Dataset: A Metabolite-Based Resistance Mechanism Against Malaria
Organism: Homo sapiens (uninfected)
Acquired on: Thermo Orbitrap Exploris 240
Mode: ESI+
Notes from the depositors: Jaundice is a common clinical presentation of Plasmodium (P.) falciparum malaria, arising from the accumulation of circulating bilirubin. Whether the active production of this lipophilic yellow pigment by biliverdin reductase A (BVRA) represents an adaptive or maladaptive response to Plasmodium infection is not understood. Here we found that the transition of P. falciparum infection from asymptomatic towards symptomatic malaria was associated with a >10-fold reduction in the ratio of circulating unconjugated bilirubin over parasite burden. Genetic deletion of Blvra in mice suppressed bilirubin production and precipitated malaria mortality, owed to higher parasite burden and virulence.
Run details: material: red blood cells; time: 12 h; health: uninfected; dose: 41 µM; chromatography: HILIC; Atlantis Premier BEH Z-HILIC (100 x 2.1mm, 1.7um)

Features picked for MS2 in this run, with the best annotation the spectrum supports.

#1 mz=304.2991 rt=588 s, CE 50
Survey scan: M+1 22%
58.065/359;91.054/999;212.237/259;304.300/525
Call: [M]+ of C21H38N: Benzododecinium, CCCCCCCCCCCC[N+](C)(C)Cc1ccccc1, or an isomer much like it. Class: Benzene and substituted derivatives. Confidence 0.97.
Chance of each structure for C21H38N [M]+: 97% Benzododecinium, CCCCCCCCCCCC[N+](C)(C)Cc1ccccc1; 3% other
Annotated peaks: 58.065 C3H8N+; 91.054 C7H7+; 212.237 C14H30N+ (loss of C7H8); 304.300 precursor

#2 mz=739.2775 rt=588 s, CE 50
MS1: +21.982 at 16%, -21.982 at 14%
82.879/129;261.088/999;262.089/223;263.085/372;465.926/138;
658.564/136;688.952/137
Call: No annotation.

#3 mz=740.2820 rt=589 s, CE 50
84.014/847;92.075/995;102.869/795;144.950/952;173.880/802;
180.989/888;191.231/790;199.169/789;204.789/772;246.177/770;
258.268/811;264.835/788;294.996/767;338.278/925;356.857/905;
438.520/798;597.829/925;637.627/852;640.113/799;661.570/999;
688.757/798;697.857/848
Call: No annotation.

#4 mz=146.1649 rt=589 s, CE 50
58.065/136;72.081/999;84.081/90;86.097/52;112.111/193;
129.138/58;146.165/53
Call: C7H19N3, seen as [M+H]+. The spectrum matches spermidine, NCCCCNCCCN (MSI level 2). Belongs to Organic nitrogen compounds > Organonitrogen compounds.
Annotated peaks: 58.065 C3H8N+ (loss of C4H12N2); 72.081 C4H10N+ (*CCCCN); 129.138 C7H17N2+ (loss of NH3); 146.165 precursor

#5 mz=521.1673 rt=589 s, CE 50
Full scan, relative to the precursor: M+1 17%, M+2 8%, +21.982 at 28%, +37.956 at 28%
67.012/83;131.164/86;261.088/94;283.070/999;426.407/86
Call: Not annotated.

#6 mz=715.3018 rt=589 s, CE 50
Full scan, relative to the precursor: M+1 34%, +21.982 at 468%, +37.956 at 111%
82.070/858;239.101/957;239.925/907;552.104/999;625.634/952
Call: No confident match or formula.

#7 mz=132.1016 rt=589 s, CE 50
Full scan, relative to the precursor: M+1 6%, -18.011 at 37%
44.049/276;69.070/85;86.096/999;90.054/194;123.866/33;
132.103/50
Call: Likely formula C6H13NO2 ([M+H]+, ion C6H14NO2+). Class: Carboxylic acids and derivatives. Confidence 0.79.
Chance of each structure for C6H13NO2 [M+H]+: 7% 2-(propylamino)propanoic acid, CCCNC(C)C(=O)O; 3% Leucine, CC(C)CC(N)C(=O)O; 90% other
Annotated peaks: 44.049 C2H6N+ (loss of C4H8O2); 69.070 C5H9+ (loss of CH5NO2); 86.096 C5H12N+ (loss of CH2O2); 90.054 C3H8NO2+ (loss of C3H6); 132.103 precursor

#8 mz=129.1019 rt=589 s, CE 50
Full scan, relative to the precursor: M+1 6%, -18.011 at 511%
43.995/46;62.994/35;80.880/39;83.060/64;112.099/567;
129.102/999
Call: The ion is C6H13N2O+. Confidence 0.98.
Chance of each structure for C6H12N2O [M+H]+: 7% N-(3,4,5,6-tetrahydro-2H-azepin-7-yl)hydroxylamine, ONC1=NCCCCC1; 4% 1-ethyl-3-hydroxy-2-methyl-2H-imidazole, CCN1C=CN(O)C1C; 3% 1-hydroxy-4-methylpiperidin-2-imine, CC1CCN(O)C(=N)C1; 86% other
Annotated peaks: 83.060 C4H7N2+ (loss of C2H6O); 129.102 precursor

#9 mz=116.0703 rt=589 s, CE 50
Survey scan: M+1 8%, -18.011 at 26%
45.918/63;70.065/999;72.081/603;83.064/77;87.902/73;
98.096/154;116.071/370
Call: C5H9NO2, seen as [M+H]+; assigned to Proline, O=C(O)C1CCCN1. Class: Carboxylic acids and derivatives. Confidence 0.93.
Chance of each structure for C5H9NO2 [M+H]+: 93% Proline, O=C(O)C1CCCN1; 7% other
Annotated peaks: 70.065 C4H8N+ pyrrolinium (proline/pyrrolidine immonium); 72.081 C4H10N+ (loss of CO2); 116.071 precursor

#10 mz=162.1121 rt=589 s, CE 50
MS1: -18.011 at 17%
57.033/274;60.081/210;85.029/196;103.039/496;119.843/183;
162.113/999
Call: The ion is C7H16NO3+. Confidence 1.00.
Annotated peaks: 57.033 C3H5O+ (loss of C4H11NO2); 60.081 C3H10N+ (loss of C4H6O3); 85.029 C4H5O2+ (loss of C3H11NO); 103.039 C4H7O3+ (loss of C3H9N); 162.113 precursor

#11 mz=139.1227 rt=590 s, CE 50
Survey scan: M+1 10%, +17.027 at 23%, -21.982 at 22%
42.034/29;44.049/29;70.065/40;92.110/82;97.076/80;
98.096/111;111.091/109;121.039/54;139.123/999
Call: The ion is C8H15N2+. Confidence 1.00.
Annotated peaks: 42.034 C2H4N+ (loss of C6H11N); 44.049 C2H6N+ (loss of C6H9N); 70.065 C4H8N+ (loss of C4H7N); 97.076 C5H9N2+ (loss of C3H6); 98.096 C6H12N+ (loss of C2H3N); 111.091 C6H11N2+ (loss of C2H4); 139.123 precursor

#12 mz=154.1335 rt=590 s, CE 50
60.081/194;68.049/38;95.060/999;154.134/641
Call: The ion is C8H16N3+. Possibly formed in the source. Confidence 1.00.
Annotated peaks: 60.081 C3H10N+ (loss of C5H6N2); 95.060 C5H7N2+ (loss of C3H9N); 154.134 precursor

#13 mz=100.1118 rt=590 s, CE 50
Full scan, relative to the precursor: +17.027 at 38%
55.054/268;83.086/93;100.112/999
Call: The ion is C6H14N+. Confidence 1.00.
Annotated peaks: 55.054 C4H7+ (loss of C2H7N); 83.086 C6H11+ (loss of NH3); 100.112 precursor

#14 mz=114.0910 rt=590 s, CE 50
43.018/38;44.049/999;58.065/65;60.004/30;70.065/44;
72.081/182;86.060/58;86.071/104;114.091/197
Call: The ion is C6H12NO+. Confidence 0.97.
Annotated peaks: 44.049 C2H6N+ (loss of C4H6O); 58.065 C3H8N+ (loss of C3H4O); 70.065 C4H8N+ (loss of C2H4O); 72.081 C4H10N+ (loss of C2H2O); 86.060 C4H8NO+ (loss of C2H4); 114.091 precursor

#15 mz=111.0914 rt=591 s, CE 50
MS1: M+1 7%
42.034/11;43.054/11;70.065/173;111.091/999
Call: The ion is C6H11N2+. Confidence 0.99.
Annotated peaks: 42.034 C2H4N+ (loss of C4H7N); 43.054 C3H7+ (loss of C3H4N2); 70.065 C4H8N+ (loss of C2H3N); 111.091 precursor

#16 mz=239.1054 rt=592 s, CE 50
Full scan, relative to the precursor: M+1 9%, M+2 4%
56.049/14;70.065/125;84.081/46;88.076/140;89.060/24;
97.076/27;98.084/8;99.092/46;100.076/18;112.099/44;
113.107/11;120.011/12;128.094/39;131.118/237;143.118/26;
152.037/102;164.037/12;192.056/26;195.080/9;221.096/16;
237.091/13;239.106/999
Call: 4-(2-Hydroxyethyl)-1-piperazineethanesulfonic acid, C8H18N2O4S, [M+H]+, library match (level 2). SMILES O=S(=O)([O-])CCN1CC[NH+](CCO)CC1 Regioisomers cannot be ruled out by MS2. (Diazinanes).
Annotated peaks: 70.065 C4H8N+ (loss of C4H11NO4S); 84.081 C5H10N+ (loss of C3H9NO4S); 88.076 C4H10NO+ (loss of C4H9NO3S); 97.076 C5H9N2+ (loss of C3H10O4S); 99.092 C5H11N2+ (loss of C3H8O4S); 100.076 C5H10NO+ (loss of C3H9NO3S); 131.118 C6H15N2O+ (loss of C2H4O3S); 143.118 C7H15N2O+ (loss of CH4O3S); 152.037 C4H10NO3S+ (loss of C4H9NO); 164.037 C5H10NO3S+ (loss of C3H9NO); 195.080 C6H15N2O3S+ (loss of C2H4O); 221.096 C8H17N2O3S+ (loss of H2O); 239.106 precursor

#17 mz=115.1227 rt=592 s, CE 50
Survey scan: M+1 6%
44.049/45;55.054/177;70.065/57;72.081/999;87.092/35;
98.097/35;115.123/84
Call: Likely formula C6H14N2 ([M+H]+, ion C6H15N2+). Confidence 0.74.
Chance of each structure for C6H14N2 [M+H]+: 5% 2,4,5-trimethylimidazolidine, CC1NC(C)C(C)N1; 4% 2-methyl-1,3-diazepane, CC1NCCCCN1; 4% N'-ethenylbutane-1,4-diamine, C=CNCCCCN; 3% 2-(aziridin-1-yl)-2-methylpropan-1-amine, CC(C)(CN)N1CC1; 84% other
Annotated peaks: 44.049 C2H6N+ (loss of C4H9N); 55.054 C4H7+ (loss of C2H8N2); 70.065 C4H8N+ (loss of C2H7N); 72.081 C4H10N+ (loss of C2H5N); 115.123 precursor

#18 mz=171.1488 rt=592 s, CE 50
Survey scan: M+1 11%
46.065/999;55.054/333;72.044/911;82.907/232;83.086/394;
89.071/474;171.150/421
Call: C9H18N2O, seen as [M+H]+; assigned to 3-Cyclohexyl-1,1-dimethylurea, CN(C)C(=O)NC1CCCCC1. Class: Organic carbonic acids and derivatives. Confidence 0.92.
Chance of each structure for C9H18N2O [M+H]+: 92% 3-Cyclohexyl-1,1-dimethylurea, CN(C)C(=O)NC1CCCCC1; 8% other
Annotated peaks: 46.065 C2H8N+ (loss of C7H11NO); 55.054 C4H7+ (loss of C5H12N2O); 72.044 C3H6NO+ (loss of C6H13N); 83.086 C6H11+ (*C1CCCCC1); 89.071 C3H9N2O+ (loss of C6H10); 171.150 precursor

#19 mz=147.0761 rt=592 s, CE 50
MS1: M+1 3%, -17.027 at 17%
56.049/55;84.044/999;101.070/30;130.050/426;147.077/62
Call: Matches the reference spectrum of Glutamine. Formula C5H10N2O3, ion [M+H]+, structure N=C(O)CCC(N)C(=O)O. Compound class: Organic acids and derivatives > Carboxylic acids and derivatives.
Annotated peaks: 56.049 C3H6N+ (loss of C2H5NO3); 84.044 C4H6NO+ (loss of CH5NO2); 101.070 C4H9N2O+ (loss of CH2O2); 130.050 C5H8NO3+ (loss of NH3); 147.077 precursor

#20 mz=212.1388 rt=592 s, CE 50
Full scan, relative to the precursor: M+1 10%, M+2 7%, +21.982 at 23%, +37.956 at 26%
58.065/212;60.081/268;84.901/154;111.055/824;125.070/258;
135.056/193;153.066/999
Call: The ion is C10H18N3O2+. Confidence 1.00.
Annotated peaks: 58.065 C3H8N+ (loss of C7H10N2O2); 60.081 C3H10N+ (loss of C7H8N2O2); 111.055 C5H7N2O+ (loss of C5H11NO); 125.070 C6H9N2O+ (loss of C4H9NO); 135.056 C7H7N2O+ (loss of C3H11NO); 153.066 C7H9N2O2+ (loss of C3H9N)

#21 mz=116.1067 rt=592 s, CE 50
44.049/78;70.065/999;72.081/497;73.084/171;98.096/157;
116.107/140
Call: The ion is C6H14NO+. Confidence 1.00.
Annotated peaks: 44.049 C2H6N+ (loss of C4H8O); 70.065 C4H8N+ (loss of C2H6O); 72.081 C4H10N+ (loss of C2H4O); 98.096 C6H12N+ (loss of H2O); 116.107 precursor

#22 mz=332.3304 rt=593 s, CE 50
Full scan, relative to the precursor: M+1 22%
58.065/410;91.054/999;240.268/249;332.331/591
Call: The ion is C23H42N+. Class: Benzene and substituted derivatives. Confidence 1.00.
Annotated peaks: 58.065 C3H8N+; 91.054 C7H7+; 240.268 C16H34N+ (loss of C7H8); 332.331 precursor

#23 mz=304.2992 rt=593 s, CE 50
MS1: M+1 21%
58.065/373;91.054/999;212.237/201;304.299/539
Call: The ion is C21H38N+. Class: Benzene and substituted derivatives. Confidence 1.00.
Annotated peaks: 58.065 C3H8N+; 91.054 C7H7+; 212.237 C14H30N+ (loss of C7H8); 304.299 precursor

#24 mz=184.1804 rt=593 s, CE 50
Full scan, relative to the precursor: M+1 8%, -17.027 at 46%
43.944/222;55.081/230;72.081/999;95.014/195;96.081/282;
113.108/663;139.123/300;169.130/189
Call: The ion is C10H22N3+. Confidence 1.00.
Annotated peaks: 72.081 C4H10N+ (loss of C6H12N2); 96.081 C6H10N+ (loss of C4H12N2); 113.108 C6H13N2+ (loss of C4H9N); 139.123 C8H15N2+ (loss of C2H7N)

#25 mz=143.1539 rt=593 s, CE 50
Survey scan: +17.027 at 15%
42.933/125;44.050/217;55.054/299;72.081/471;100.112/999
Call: The ion is C8H19N2+. Confidence 1.00.
Annotated peaks: 44.050 C2H6N+ (loss of C6H13N); 55.054 C4H7+ (loss of C4H12N2); 72.081 C4H10N+ (loss of C4H9N); 100.112 C6H14N+ (loss of C2H5N)
